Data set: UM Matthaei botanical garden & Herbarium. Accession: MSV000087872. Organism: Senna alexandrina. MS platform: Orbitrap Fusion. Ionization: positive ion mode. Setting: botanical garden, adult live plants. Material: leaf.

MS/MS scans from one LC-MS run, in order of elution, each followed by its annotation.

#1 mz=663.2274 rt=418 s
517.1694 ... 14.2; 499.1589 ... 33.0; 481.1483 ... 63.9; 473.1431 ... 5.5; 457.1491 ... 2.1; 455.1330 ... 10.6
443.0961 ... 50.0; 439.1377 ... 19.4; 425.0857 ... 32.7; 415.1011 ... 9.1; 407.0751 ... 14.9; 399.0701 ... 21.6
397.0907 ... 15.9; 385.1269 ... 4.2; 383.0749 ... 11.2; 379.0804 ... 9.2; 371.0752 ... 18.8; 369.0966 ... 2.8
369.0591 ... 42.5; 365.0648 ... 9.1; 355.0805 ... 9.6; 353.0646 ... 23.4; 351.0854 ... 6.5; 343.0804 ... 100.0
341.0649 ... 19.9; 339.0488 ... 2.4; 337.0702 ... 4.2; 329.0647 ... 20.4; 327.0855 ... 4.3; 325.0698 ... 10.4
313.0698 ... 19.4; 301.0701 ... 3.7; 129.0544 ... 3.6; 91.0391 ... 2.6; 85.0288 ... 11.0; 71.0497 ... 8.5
Likely formula C32H38O15 ([M+H]+, ion C32H39O15+). Estimated probability 0.98.
Annotated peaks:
  517.1694 = C26H29O11+
  499.1589 = C26H27O10+
  481.1483 = C26H25O9+
  473.1431 = C24H25O10+
  455.1330 = C24H23O9+
  443.0961 = C22H19O10+
  439.1377 = C24H23O8+
  425.0857 = C22H17O9+
  415.1011 = C21H19O9+
  399.0701 = C20H15O9+
  397.0907 = C21H17O8+
  385.1269 = C21H21O7+
  383.0749 = C20H15O8+
  379.0804 = C21H15O7+
  371.0752 = C19H15O8+
  369.0591 = C19H13O8+
  365.0648 = C20H13O7+
  355.0805 = C19H15O7+
  353.0646 = C19H13O7+
  351.0854 = C20H15O6+
  343.0804 = C18H15O7+
  341.0649 = C18H13O7+
  337.0702 = C19H13O6+
  329.0647 = C17H13O7+
  327.0855 = C18H15O6+
  325.0698 = C18H13O6+
  85.0288 = C4H5O2+
  71.0497 = C4H7O+

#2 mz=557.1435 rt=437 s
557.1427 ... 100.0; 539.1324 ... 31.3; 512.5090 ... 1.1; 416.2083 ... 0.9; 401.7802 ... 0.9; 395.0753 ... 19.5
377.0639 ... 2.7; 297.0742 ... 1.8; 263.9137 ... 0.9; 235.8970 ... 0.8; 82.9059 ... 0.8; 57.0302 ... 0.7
Not annotated.

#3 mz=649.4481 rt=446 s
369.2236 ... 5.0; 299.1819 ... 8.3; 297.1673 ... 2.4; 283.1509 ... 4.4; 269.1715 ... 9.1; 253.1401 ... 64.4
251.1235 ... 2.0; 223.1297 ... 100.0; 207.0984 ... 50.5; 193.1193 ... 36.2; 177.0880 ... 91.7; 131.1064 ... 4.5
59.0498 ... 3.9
Unassigned.

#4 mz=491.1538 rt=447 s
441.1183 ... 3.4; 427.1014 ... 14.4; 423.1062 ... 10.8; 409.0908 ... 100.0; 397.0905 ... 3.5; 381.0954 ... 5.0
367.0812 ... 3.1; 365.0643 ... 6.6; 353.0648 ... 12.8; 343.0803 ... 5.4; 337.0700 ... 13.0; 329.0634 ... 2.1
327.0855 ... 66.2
Likely formula C24H26O11 ([M+H]+, ion C24H27O11+). Estimated probability 0.95.
Annotated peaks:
  427.1014 = C22H19O9+
  423.1062 = C23H19O8+
  409.0908 = C22H17O8+
  381.0954 = C21H17O7+
  343.0803 = C18H15O7+
  327.0855 = C18H15O6+

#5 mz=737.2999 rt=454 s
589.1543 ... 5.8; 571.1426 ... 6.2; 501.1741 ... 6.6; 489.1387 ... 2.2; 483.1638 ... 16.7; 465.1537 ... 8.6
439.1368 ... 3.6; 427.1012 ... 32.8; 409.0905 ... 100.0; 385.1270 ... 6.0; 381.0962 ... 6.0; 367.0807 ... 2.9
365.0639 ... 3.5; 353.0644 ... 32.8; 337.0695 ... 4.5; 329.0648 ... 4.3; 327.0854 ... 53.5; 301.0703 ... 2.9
Best formula C30H49N4O15P as [M+H]+; not identified further.
Annotated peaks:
  465.1537 = C19H30O11P+
  409.0905 = C15H22O11P+
